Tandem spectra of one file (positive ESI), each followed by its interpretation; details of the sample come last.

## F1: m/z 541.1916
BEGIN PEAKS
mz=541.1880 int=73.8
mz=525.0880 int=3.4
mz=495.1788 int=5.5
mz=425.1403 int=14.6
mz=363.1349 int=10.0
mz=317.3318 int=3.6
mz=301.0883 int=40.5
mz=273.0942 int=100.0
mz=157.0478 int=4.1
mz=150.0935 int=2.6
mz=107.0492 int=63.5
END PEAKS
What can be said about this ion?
C23H34NaO13+; most likely C23H34O13 as [M+Na]+. No structure assigned. Class: Organooxygen compounds. RT = 2.1 min.
Fragment ions: m/z 541.1880 C23H34NaO13+ (precursor); m/z 425.1403 C18H26NaO10+; m/z 301.0883 C11H18NaO8+; m/z 273.0942 C10H18NaO7+; m/z 157.0478 C5H10NaO4+; m/z 107.0492 C7H7O+

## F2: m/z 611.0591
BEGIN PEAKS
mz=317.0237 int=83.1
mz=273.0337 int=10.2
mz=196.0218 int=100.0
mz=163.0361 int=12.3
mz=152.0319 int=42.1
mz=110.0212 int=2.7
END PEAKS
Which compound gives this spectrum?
Not annotated. RT = 1.9 min

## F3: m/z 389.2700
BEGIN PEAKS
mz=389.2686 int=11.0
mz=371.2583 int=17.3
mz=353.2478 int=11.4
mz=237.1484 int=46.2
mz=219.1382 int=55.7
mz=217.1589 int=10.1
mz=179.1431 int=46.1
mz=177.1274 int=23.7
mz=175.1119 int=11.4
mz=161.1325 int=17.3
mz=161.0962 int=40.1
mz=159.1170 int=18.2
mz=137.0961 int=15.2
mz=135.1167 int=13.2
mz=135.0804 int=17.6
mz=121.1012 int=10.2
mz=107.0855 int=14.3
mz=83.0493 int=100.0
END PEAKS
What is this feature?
Composition C24H37O4+; not identified further. RT = 3.0 min.
Fragment ions: m/z 389.2686 C24H37O4+ (precursor); m/z 371.2583 C24H35O3+ (H2O lost); m/z 353.2478 C24H33O2+ (2 H2O lost); m/z 237.1484 C14H21O3+; m/z 219.1382 C14H19O2+; m/z 217.1589 C15H21O+; m/z 179.1431 C12H19O+; m/z 177.1274 C12H17O+; m/z 175.1119 C12H15O+; m/z 161.1325 C12H17+; m/z 161.0962 C11H13O+; m/z 159.1170 C12H15+; m/z 137.0961 C9H13O+; m/z 135.1167 C10H15+; m/z 135.0804 C9H11O+; m/z 121.1012 C9H13+; m/z 107.0855 C8H11+; m/z 83.0493 C5H7O+

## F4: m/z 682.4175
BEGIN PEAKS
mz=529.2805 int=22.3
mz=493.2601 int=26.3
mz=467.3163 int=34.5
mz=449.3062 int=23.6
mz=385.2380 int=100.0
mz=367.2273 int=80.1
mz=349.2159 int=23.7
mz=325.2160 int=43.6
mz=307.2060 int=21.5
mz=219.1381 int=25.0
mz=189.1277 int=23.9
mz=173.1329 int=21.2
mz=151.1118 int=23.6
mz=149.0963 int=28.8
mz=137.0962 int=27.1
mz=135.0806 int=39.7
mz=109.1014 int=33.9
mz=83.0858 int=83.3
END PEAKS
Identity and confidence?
C36H60NO11+; most likely C36H56O11 as [M+NH4]+. No structure assigned. Class: Steroids and steroid derivatives. RT = 2.9 min.
Fragment ions: m/z 385.2380 C24H33O4+; m/z 367.2273 C24H31O3+; m/z 349.2159 C24H29O2+; m/z 325.2160 C22H29O2+; m/z 307.2060 C22H27O+; m/z 219.1381 C14H19O2+; m/z 189.1277 C13H17O+; m/z 173.1329 C13H17+; m/z 151.1118 C10H15O+; m/z 149.0963 C10H13O+; m/z 137.0962 C9H13O+; m/z 135.0806 C9H11O+; m/z 109.1014 C8H13+; m/z 83.0858 C6H11+

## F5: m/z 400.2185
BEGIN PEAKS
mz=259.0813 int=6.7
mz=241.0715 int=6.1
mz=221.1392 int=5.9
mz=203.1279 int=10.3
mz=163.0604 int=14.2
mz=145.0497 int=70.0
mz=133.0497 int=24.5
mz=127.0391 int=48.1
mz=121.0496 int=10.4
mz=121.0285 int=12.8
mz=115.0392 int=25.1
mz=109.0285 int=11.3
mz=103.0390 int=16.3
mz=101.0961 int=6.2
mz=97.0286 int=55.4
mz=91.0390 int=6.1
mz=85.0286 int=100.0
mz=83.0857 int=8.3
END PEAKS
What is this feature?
C16H34NO10+; most likely C16H30O10 as [M+NH4]+. No structure assigned. Class: Fatty Acyls. RT = 1.9 min.
Ranked candidates for C16H30O10 [M+NH4]+: CC(C)CCOC1OC(COC2OCC(O)C(O)C2O)C(O)C(O)C1O 13%; CCCCCOC1OC(COC2OCC(O)C(O)C2O)C(O)C(O)C1O (in silico) 7%; something else 80%
Fragment ions: m/z 221.1392 C10H21O5+; m/z 203.1279 C10H19O4+; m/z 163.0604 C6H11O5+; m/z 145.0497 C6H9O4+; m/z 133.0497 C5H9O4+; m/z 127.0391 C6H7O3+; m/z 121.0496 C4H9O4+; m/z 121.0285 C7H5O2+; m/z 115.0392 C5H7O3+; m/z 109.0285 C6H5O2+; m/z 103.0390 C4H7O3+; m/z 101.0961 C6H13O+; m/z 97.0286 C5H5O2+; m/z 91.0390 C3H7O3+; m/z 85.0286 C4H5O2+; m/z 83.0857 C6H11+

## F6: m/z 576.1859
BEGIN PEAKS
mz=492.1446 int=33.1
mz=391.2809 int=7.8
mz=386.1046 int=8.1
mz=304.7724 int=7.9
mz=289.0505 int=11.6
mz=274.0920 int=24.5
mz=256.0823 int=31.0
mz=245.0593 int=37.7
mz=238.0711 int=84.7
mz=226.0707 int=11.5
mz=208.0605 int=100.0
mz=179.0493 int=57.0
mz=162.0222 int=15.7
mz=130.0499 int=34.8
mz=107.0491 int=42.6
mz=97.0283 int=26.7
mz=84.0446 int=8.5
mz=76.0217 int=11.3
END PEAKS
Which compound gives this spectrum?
C23H34N3O12S+; most likely C23H33N3O12S as [M+H]+. No structure assigned. Class: Carboxylic acids and derivatives. RT = 1.7 min.
Fragment ions: m/z 492.1446 C22H26N3O8S+ (CH8O4 lost); m/z 274.0920 C11H16NO7+; m/z 256.0823 C11H14NO6+; m/z 238.0711 C11H12NO5+; m/z 226.0707 C10H12NO5+; m/z 208.0605 C10H10NO4+; m/z 162.0222 C5H8NO3S+; m/z 130.0499 C5H8NO3+; m/z 107.0491 C7H7O+; m/z 97.0283 C5H5O2+; m/z 84.0446 C4H6NO+; m/z 76.0217 C2H6NS+

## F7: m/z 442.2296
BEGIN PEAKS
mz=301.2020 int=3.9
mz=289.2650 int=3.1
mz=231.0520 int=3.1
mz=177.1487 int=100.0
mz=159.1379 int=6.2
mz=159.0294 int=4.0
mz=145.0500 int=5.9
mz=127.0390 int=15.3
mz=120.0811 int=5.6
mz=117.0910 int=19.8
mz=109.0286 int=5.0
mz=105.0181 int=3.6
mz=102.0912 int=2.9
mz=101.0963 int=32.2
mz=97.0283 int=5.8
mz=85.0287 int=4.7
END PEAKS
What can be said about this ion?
C18H36NO11+; most likely C18H32O11 as [M+NH4]+. No structure assigned. RT = 2.7 min.
Fragment ions: m/z 177.1487 C9H21O3+; m/z 159.1379 C9H19O2+; m/z 145.0500 C6H9O4+; m/z 127.0390 C6H7O3+; m/z 117.0910 C6H13O2+; m/z 109.0286 C6H5O2+; m/z 101.0963 C6H13O+; m/z 97.0283 C5H5O2+; m/z 85.0287 C4H5O2+

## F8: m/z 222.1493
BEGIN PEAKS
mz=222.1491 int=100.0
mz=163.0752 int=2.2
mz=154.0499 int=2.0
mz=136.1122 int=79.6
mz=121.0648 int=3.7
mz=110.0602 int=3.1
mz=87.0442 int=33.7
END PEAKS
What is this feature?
Composition C13H20NO2+; not identified further. RT = 1.9 min.
Fragment ions: m/z 222.1491 C13H20NO2+ (precursor); m/z 136.1122 C9H14N+ (C4H6O2 lost); m/z 121.0648 C8H9O+; m/z 87.0442 C4H7O2+

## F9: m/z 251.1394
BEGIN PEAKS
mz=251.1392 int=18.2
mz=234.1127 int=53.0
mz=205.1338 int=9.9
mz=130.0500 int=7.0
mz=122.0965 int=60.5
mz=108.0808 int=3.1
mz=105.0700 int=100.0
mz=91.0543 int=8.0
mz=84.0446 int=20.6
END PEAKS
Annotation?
C13H19N2O3+; most likely C13H18N2O3 as [M+H]+. No structure assigned. Class: Carboxylic acids and derivatives. RT = 1.8 min.
Ranked candidates for C13H18N2O3 [M+H]+: 2-amino-5-oxo-5-(2-phenylethylamino)pentanoic acid, NC(CCC(=O)NCCc1ccccc1)C(=O)O (in silico) 23%; something else 77%
Fragment ions: m/z 251.1392 C13H19N2O3+ (precursor); m/z 234.1127 C13H16NO3+ (NH3 lost); m/z 205.1338 C12H17N2O+ (CH2O2 lost); m/z 130.0500 C5H8NO3+; m/z 122.0965 C8H12N+; m/z 105.0700 C8H9+; m/z 91.0543 C7H7+; m/z 84.0446 C4H6NO+

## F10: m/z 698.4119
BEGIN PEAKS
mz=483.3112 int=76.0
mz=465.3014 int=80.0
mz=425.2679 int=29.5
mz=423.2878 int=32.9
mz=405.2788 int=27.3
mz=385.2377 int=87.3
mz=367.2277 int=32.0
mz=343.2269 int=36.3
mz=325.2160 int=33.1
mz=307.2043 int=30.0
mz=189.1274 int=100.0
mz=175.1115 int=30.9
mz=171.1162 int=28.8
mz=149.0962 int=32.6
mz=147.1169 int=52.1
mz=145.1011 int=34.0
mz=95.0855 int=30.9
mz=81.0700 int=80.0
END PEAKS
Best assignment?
C36H60NO12+; most likely C36H56O12 as [M+NH4]+. No structure assigned. Class: Steroids and steroid derivatives. RT = 3.0 min.
Ranked candidates for C36H56O12 [M+NH4]+: CC(=CC1CC(C)(O)C2C(CC3(C)C4C(O)C=C5C(CC(OC6OC(CO)C(O)C(O)C6O)C(O)C5(C)C)C4(C)C(=O)CC23C)O1)CO 7%; CC(C)(O)C=CC(O)C(C)(O)C1C(O)CC2(C)C3CC=C4C(CC(OC5OC(CO)C(O)C(O)C5O)C(=O)C4(C)C)C3(C)C(=O)CC12C (in silico) 6%; something else 87%
Fragment ions: m/z 385.2377 C24H33O4+; m/z 367.2277 C24H31O3+; m/z 343.2269 C22H31O3+; m/z 325.2160 C22H29O2+; m/z 189.1274 C13H17O+; m/z 175.1115 C12H15O+; m/z 171.1162 C13H15+; m/z 149.0962 C10H13O+; m/z 147.1169 C11H15+; m/z 145.1011 C11H13+; m/z 95.0855 C7H11+; m/z 81.0700 C6H9+

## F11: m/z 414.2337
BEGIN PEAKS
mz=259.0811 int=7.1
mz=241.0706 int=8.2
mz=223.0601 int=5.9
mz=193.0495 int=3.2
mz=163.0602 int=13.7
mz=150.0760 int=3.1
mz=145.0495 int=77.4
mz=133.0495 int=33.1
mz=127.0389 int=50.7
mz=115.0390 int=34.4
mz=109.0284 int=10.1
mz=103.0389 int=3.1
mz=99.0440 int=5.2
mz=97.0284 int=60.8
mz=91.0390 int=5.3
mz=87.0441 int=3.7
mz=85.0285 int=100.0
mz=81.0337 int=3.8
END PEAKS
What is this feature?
C17H36NO10+; most likely C17H32O10 as [M+NH4]+. No structure assigned. Class: Fatty Acyls. RT = 2.4 min.
Ranked candidates for C17H32O10 [M+NH4]+: hexyl 6-O-pentopyranosylhexopyranoside, CCCCCCOC1OC(COC2OCC(O)C(O)C2O)C(O)C(O)C1O 42%; 1-Hexanol arabinosylglucoside, CCCCCCOC1OC(COC2OC(CO)C(O)C2O)C(O)C(O)C1O 9%; something else 49%
Fragment ions: m/z 223.0601 C11H11O5+; m/z 163.0602 C6H11O5+; m/z 145.0495 C6H9O4+; m/z 133.0495 C5H9O4+; m/z 127.0389 C6H7O3+; m/z 115.0390 C5H7O3+; m/z 109.0284 C6H5O2+; m/z 99.0440 C5H7O2+; m/z 97.0284 C5H5O2+; m/z 91.0390 C3H7O3+; m/z 85.0285 C4H5O2+

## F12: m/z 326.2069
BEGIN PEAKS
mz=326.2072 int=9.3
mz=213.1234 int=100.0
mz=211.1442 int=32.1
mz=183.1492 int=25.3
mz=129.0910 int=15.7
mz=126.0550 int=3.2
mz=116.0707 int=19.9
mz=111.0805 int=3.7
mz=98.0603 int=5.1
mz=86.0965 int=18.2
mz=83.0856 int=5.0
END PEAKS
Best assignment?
C16H28N3O4+; most likely C16H27N3O4 as [M+H]+. No structure assigned. Class: Polypeptides. RT = 1.7 min.
Ranked candidates for C16H27N3O4 [M+H]+: Ile-Pro-Pro, CCC(C)C(N)C(=O)N1CCCC1C(=O)N1CCCC1C(=O)O 47%; Leu-Pro-Pro, CC(C)CC(N)C(=O)N1CCCC1C(=O)N1CCCC1C(=O)O 32%; something else 21%
Fragment ions: m/z 326.2072 C16H28N3O4+ (precursor); m/z 213.1234 C10H17N2O3+; m/z 211.1442 C11H19N2O2+; m/z 183.1492 C10H19N2O+; m/z 129.0910 C7H13O2+; m/z 116.0707 C5H10NO2+; m/z 98.0603 C5H8NO+; m/z 86.0965 C5H12N+; m/z 83.0856 C6H11+

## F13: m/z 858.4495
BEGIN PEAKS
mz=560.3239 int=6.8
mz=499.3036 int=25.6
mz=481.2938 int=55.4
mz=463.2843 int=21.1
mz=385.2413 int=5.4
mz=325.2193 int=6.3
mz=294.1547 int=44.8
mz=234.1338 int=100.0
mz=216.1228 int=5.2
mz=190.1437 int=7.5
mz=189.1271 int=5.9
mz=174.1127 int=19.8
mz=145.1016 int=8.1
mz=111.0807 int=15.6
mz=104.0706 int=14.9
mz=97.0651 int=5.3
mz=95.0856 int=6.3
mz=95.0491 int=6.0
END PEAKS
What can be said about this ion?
Composition C42H68NO17+; not identified further. Class: Steroids and steroid derivatives. RT = 2.9 min.
Fragment ions: m/z 560.3239 C31H46NO8+; m/z 499.3036 C30H43O6+; m/z 481.2938 C30H41O5+; m/z 463.2843 C30H39O4+; m/z 294.1547 C12H24NO7+; m/z 234.1338 C10H20NO5+; m/z 216.1228 C10H18NO4+; m/z 190.1437 C9H20NO3+; m/z 189.1271 C13H17O+; m/z 174.1127 C8H16NO3+; m/z 145.1016 C11H13+; m/z 111.0807 C7H11O+; m/z 104.0706 C4H10NO2+; m/z 97.0651 C6H9O+; m/z 95.0856 C7H11+; m/z 95.0491 C6H7O+

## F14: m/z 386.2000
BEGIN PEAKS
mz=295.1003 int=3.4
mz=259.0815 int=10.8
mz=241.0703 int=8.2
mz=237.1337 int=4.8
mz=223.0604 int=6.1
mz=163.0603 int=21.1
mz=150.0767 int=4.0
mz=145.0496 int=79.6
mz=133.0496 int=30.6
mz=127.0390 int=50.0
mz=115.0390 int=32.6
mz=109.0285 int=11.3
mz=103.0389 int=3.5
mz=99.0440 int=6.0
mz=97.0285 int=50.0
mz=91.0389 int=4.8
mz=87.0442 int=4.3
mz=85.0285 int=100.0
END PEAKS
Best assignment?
C15H32NO10+; most likely C15H28O10 as [M+NH4]+. No structure assigned. RT = 1.6 min.
Ranked candidates for C15H28O10 [M+NH4]+: CCCCOC1OC(COC2OCC(O)C(O)C2O)C(O)C(O)C1O (in silico) 7%; CCC(C)OC1OC(COC2OCC(O)C(O)C2O)C(O)C(O)C1O (in silico) 5%; CC(C)COC1OC(COC2OCC(O)C(O)C2O)C(O)C(O)C1O (in silico) 4%; something else 84%
Fragment ions: m/z 237.1337 C10H21O6+; m/z 163.0603 C6H11O5+; m/z 145.0496 C6H9O4+; m/z 133.0496 C5H9O4+; m/z 127.0390 C6H7O3+; m/z 115.0390 C5H7O3+; m/z 109.0285 C6H5O2+; m/z 99.0440 C5H7O2+; m/z 97.0285 C5H5O2+; m/z 91.0389 C3H7O3+; m/z 87.0442 C4H7O2+; m/z 85.0285 C4H5O2+

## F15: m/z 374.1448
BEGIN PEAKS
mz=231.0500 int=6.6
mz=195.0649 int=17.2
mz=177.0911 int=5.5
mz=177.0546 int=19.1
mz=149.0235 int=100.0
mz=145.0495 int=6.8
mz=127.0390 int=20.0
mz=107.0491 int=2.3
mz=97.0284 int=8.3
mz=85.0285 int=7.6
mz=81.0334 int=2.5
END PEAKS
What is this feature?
C16H24NO9+; most likely C16H20O9 as [M+NH4]+. No structure assigned. Class: Organooxygen compounds. RT = 2.5 min.
Ranked candidates for C16H20O9 [M+NH4]+: CCOC(=O)c1ccccc1C(=O)OC1OC(CO)C(O)C(O)C1O (in silico) 17%; something else 83%
Fragment ions: m/z 231.0500 C9H11O7+; m/z 195.0649 C10H11O4+; m/z 177.0911 C11H13O2+; m/z 177.0546 C10H9O3+; m/z 149.0235 C8H5O3+; m/z 145.0495 C6H9O4+; m/z 127.0390 C6H7O3+; m/z 97.0284 C5H5O2+; m/z 85.0285 C4H5O2+

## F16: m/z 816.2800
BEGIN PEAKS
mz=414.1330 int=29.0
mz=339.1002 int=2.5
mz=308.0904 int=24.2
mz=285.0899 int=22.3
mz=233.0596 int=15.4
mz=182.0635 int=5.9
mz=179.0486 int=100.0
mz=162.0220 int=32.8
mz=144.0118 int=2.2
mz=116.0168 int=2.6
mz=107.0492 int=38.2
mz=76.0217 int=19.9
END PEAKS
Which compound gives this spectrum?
Unassigned. RT = 1.6 min

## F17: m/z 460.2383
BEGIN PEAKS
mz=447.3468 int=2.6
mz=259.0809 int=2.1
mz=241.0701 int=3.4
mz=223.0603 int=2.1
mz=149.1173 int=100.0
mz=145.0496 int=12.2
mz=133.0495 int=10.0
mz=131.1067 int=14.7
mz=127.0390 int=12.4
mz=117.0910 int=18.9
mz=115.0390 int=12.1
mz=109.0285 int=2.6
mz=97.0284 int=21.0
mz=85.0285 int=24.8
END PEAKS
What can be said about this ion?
C18H38NO12+; most likely C18H34O12 as [M+NH4]+. No structure assigned. RT = 1.6 min.
Fragment ions: m/z 149.1173 C7H17O3+; m/z 145.0496 C6H9O4+; m/z 133.0495 C5H9O4+; m/z 131.1067 C7H15O2+; m/z 127.0390 C6H7O3+; m/z 117.0910 C6H13O2+; m/z 115.0390 C5H7O3+; m/z 97.0284 C5H5O2+; m/z 85.0285 C4H5O2+

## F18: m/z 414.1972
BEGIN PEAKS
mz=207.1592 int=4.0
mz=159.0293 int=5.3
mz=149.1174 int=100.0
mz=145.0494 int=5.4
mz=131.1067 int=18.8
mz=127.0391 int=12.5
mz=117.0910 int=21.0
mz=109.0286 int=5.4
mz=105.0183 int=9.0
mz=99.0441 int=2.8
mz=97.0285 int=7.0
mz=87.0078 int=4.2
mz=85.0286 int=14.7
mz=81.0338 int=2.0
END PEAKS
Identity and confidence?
C16H32NO11+; most likely C16H28O11 as [M+NH4]+. No structure assigned. Another ion of the same compound would help confirm this. RT = 2.0 min.
Fragment ions: m/z 207.1592 C10H23O4+; m/z 159.0293 C6H7O5+; m/z 149.1174 C7H17O3+; m/z 145.0494 C6H9O4+; m/z 131.1067 C7H15O2+; m/z 127.0391 C6H7O3+; m/z 117.0910 C6H13O2+; m/z 109.0286 C6H5O2+; m/z 105.0183 C3H5O4+; m/z 97.0285 C5H5O2+; m/z 87.0078 C3H3O3+; m/z 85.0286 C4H5O2+

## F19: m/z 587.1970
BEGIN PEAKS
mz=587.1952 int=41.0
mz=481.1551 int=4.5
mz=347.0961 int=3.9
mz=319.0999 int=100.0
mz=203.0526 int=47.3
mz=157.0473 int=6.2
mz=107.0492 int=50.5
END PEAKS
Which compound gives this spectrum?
C24H36NaO15+; most likely C24H36O15 as [M+Na]+. No structure assigned. Class: Fatty Acyls. RT = 1.6 min.
Ranked candidates for C24H36O15 [M+Na]+: CC(C)(OC1OC(CO)C(O)C(O)C1O)C(O)C(=O)OCc1ccc(OC2OC(CO)C(O)C(O)C2O)cc1 45%; CC(C)(O)C(OC1OC(CO)C(O)C(O)C1O)C(=O)OCc1ccc(OC2OC(CO)C(O)C(O)C2O)cc1 (in silico) 3%; something else 52%
Fragment ions: m/z 587.1952 C24H36NaO15+ (precursor); m/z 319.0999 C11H20NaO9+; m/z 203.0526 C6H12NaO6+; m/z 157.0473 C5H10NaO4+; m/z 107.0492 C7H7O+

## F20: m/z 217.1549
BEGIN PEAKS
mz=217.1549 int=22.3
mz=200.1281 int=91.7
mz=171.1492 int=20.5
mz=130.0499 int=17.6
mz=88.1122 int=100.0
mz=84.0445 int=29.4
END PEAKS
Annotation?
Composition C10H21N2O3+; not identified further. Class: Carboxylic acids and derivatives. RT = 1.6 min.
Fragment ions: m/z 217.1549 C10H21N2O3+ (precursor); m/z 200.1281 C10H18NO3+ (NH3 lost); m/z 171.1492 C9H19N2O+ (CH2O2 lost); m/z 130.0499 C5H8NO3+ (C5H13N lost); m/z 88.1122 C5H14N+; m/z 84.0445 C4H6NO+

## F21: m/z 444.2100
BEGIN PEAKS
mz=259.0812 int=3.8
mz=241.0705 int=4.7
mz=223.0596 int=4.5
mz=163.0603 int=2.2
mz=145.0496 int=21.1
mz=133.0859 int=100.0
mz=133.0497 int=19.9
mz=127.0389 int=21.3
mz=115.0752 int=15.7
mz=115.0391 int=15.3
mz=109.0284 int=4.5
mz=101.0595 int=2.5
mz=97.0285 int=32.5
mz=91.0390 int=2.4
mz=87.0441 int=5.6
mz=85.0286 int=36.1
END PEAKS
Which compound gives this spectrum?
C17H34NO12+; most likely C17H30O12 as [M+NH4]+. No structure assigned. Class: Fatty Acyls. RT = 1.6 min.
Fragment ions: m/z 241.0705 C11H13O6+; m/z 223.0596 C11H11O5+; m/z 145.0496 C6H9O4+; m/z 133.0859 C6H13O3+; m/z 133.0497 C5H9O4+; m/z 127.0389 C6H7O3+; m/z 115.0752 C6H11O2+; m/z 115.0391 C5H7O3+; m/z 109.0284 C6H5O2+; m/z 97.0285 C5H5O2+; m/z 87.0441 C4H7O2+; m/z 85.0286 C4H5O2+

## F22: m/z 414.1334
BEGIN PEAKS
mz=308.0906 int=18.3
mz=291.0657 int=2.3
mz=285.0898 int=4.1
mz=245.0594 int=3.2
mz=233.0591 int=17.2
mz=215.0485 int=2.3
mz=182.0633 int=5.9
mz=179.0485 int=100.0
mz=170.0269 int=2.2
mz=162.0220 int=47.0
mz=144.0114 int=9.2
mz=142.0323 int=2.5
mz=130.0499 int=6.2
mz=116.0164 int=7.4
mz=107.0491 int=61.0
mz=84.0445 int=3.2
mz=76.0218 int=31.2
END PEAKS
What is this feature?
Composition C17H24N3O7S+; not identified further. Class: Carboxylic acids and derivatives. RT = 1.6 min.
Fragment ions: m/z 308.0906 C10H18N3O6S+; m/z 285.0898 C12H17N2O4S+; m/z 182.0633 C9H12NOS+; m/z 162.0220 C5H8NO3S+; m/z 144.0114 C5H6NO2S+; m/z 130.0499 C5H8NO3+; m/z 116.0164 C4H6NOS+; m/z 107.0491 C7H7O+; m/z 76.0218 C2H6NS+

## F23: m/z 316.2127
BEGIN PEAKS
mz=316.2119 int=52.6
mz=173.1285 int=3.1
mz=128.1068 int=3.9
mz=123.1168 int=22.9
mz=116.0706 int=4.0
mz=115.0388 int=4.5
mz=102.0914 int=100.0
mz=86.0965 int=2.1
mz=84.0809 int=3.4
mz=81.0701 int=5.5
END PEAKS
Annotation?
C16H30NO5+; most likely C16H29NO5 as [M+H]+. No structure assigned. Class: Fatty Acyls. RT = 1.8 min.
Ranked candidates for C16H29NO5 [M+H]+: COC(=O)CCC(=O)OCCN1C(C)(C)CC(O)CC1(C)C 11%; CC1(C)CC(OC(=O)CCCC(=O)O)CC(C)(C)N1CCO (in silico) 3%; COC(=O)CCC(=O)OC1CC(C)(C)N(CCO)C(C)(C)C1 (in silico) 3%; something else 83%
Fragment ions: m/z 316.2119 C16H30NO5+ (precursor); m/z 123.1168 C9H15+; m/z 116.0706 C5H10NO2+; m/z 115.0388 C5H7O3+; m/z 102.0914 C5H12NO+; m/z 81.0701 C6H9+

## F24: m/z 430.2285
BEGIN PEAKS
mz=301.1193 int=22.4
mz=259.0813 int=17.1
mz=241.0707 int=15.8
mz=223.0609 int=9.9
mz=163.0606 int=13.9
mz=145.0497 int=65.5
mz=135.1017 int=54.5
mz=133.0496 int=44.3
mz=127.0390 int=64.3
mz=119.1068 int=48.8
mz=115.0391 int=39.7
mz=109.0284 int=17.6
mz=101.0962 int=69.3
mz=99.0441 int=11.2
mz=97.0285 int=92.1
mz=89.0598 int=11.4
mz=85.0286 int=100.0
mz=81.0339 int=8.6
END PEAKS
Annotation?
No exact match. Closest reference: 3-Hexenylvicianoside, CCC=CCCOC1OC(COC2OCC(O)C(O)C2O)C(O)C(O)C1O ([M+NH4]+ 412.2177), shifted by +18.0106 (+H2O). 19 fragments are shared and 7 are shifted. That gives C17H36NO11+. Treat the relationship as a lead only. RT = 1.9 min.
Fragment ions: m/z 223.0609 C11H11O5+; m/z 163.0606 C6H11O5+; m/z 145.0497 C6H9O4+; m/z 133.0496 C5H9O4+; m/z 127.0390 C6H7O3+; m/z 119.1068 C6H15O2+; m/z 115.0391 C5H7O3+; m/z 109.0284 C6H5O2+; m/z 101.0962 C6H13O+; m/z 99.0441 C5H7O2+; m/z 97.0285 C5H5O2+; m/z 89.0598 C4H9O2+; m/z 85.0286 C4H5O2+

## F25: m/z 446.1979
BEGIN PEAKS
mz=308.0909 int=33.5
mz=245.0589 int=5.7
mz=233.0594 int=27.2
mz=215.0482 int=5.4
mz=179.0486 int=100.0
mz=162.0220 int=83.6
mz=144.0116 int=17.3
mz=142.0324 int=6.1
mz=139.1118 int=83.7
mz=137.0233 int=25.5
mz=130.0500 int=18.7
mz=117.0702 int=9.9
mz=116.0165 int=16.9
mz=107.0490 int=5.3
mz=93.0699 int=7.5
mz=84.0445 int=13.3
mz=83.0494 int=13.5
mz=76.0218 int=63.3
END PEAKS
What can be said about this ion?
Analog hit: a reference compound | CC(C)=CCCC(C)=CCNC(CCC(=O)NC(CS)C(=O)NCC(=O)O)C(=O)O | [M+H]+ | delta +1.9793 | +O -CH2. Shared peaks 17, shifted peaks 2. So [M+H]+ of C19H31N3O7S. The link is tentative. RT = 2.4 min.
Fragment ions: m/z 308.0909 C10H18N3O6S+; m/z 215.0482 C8H11N2O3S+; m/z 162.0220 C5H8NO3S+; m/z 144.0116 C5H6NO2S+; m/z 142.0324 C6H8NOS+; m/z 139.1118 C9H15O+; m/z 130.0500 C5H8NO3+; m/z 116.0165 C4H6NOS+; m/z 84.0445 C4H6NO+; m/z 83.0494 C5H7O+; m/z 76.0218 C2H6NS+

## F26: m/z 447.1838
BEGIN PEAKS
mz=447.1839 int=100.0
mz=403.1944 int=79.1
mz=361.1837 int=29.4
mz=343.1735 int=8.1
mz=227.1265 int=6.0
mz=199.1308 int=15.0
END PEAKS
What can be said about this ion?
C18H32NaO11+; most likely C18H32O11 as [M+Na]+. No structure assigned. RT = 2.7 min.
Fragment ions: m/z 447.1839 C18H32NaO11+ (precursor); m/z 403.1944 C17H32NaO9+ (CO2 lost); m/z 361.1837 C15H30NaO8+ (C3H2O3 lost); m/z 343.1735 C15H28NaO7+; m/z 227.1265 C10H20NaO4+; m/z 199.1308 C9H20NaO3+

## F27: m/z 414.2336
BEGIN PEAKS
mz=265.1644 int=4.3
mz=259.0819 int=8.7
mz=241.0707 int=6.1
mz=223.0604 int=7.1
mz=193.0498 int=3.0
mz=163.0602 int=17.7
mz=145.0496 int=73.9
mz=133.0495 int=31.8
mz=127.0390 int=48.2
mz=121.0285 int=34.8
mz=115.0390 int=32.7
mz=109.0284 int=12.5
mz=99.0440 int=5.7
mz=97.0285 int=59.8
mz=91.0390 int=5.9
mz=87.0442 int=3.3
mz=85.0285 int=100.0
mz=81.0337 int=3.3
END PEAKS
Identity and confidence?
C17H36NO10+; most likely C17H32O10 as [M+NH4]+. No structure assigned. Class: Fatty Acyls. RT = 2.4 min.
Ranked candidates for C17H32O10 [M+NH4]+: hexyl 6-O-pentopyranosylhexopyranoside, CCCCCCOC1OC(COC2OCC(O)C(O)C2O)C(O)C(O)C1O 42%; 1-Hexanol arabinosylglucoside, CCCCCCOC1OC(COC2OC(CO)C(O)C2O)C(O)C(O)C1O 9%; something else 49%
Fragment ions: m/z 265.1644 C12H25O6+; m/z 223.0604 C11H11O5+; m/z 163.0602 C6H11O5+; m/z 145.0496 C6H9O4+; m/z 133.0495 C5H9O4+; m/z 127.0390 C6H7O3+; m/z 121.0285 C7H5O2+; m/z 115.0390 C5H7O3+; m/z 109.0284 C6H5O2+; m/z 99.0440 C5H7O2+; m/z 97.0285 C5H5O2+; m/z 91.0390 C3H7O3+; m/z 85.0285 C4H5O2+

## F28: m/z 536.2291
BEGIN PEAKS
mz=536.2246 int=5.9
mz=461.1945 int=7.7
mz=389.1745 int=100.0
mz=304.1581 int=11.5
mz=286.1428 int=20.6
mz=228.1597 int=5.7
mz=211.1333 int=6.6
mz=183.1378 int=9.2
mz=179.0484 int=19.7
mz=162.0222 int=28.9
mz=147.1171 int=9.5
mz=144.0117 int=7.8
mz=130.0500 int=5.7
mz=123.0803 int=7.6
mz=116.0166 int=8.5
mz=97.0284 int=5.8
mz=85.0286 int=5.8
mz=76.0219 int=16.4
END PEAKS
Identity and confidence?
C22H38N3O10S+; most likely C22H37N3O10S as [M+H]+. No structure assigned. Class: Carboxylic acids and derivatives. RT = 2.4 min.
Fragment ions: m/z 536.2246 C22H38N3O10S+ (precursor); m/z 461.1945 C20H33N2O8S+ (C2H5NO2 lost); m/z 389.1745 C17H29N2O6S+; m/z 304.1581 C14H26NO4S+; m/z 228.1597 C12H22NO3+; m/z 211.1333 C12H19O3+; m/z 183.1378 C11H19O2+; m/z 162.0222 C5H8NO3S+; m/z 147.1171 C11H15+; m/z 144.0117 C5H6NO2S+; m/z 130.0500 C5H8NO3+; m/z 123.0803 C8H11O+; m/z 116.0166 C4H6NOS+; m/z 97.0284 C5H5O2+; m/z 85.0286 C4H5O2+; m/z 76.0219 C2H6NS+

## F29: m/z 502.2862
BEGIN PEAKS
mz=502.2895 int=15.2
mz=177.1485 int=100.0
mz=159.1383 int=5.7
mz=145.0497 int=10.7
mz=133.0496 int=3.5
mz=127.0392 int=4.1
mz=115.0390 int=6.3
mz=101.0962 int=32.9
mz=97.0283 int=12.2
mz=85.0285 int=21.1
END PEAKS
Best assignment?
C21H44NO12+; most likely C21H40O12 as [M+NH4]+. No structure assigned. RT = 2.3 min.
Fragment ions: m/z 502.2895 C21H44NO12+ (precursor); m/z 177.1485 C9H21O3+; m/z 159.1383 C9H19O2+; m/z 145.0497 C6H9O4+; m/z 127.0392 C6H7O3+; m/z 115.0390 C5H7O3+; m/z 101.0962 C6H13O+; m/z 97.0283 C5H5O2+; m/z 85.0285 C4H5O2+

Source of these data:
Organism: Cucumis melo and Pseudomonas chlororaphis
Instrument: Q Exactive
Preparation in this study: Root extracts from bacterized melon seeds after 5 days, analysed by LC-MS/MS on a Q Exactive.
Material: seed root
Time: 5 days
Setting: root position: mitad
Dataset: Bacterized roots 3
Repository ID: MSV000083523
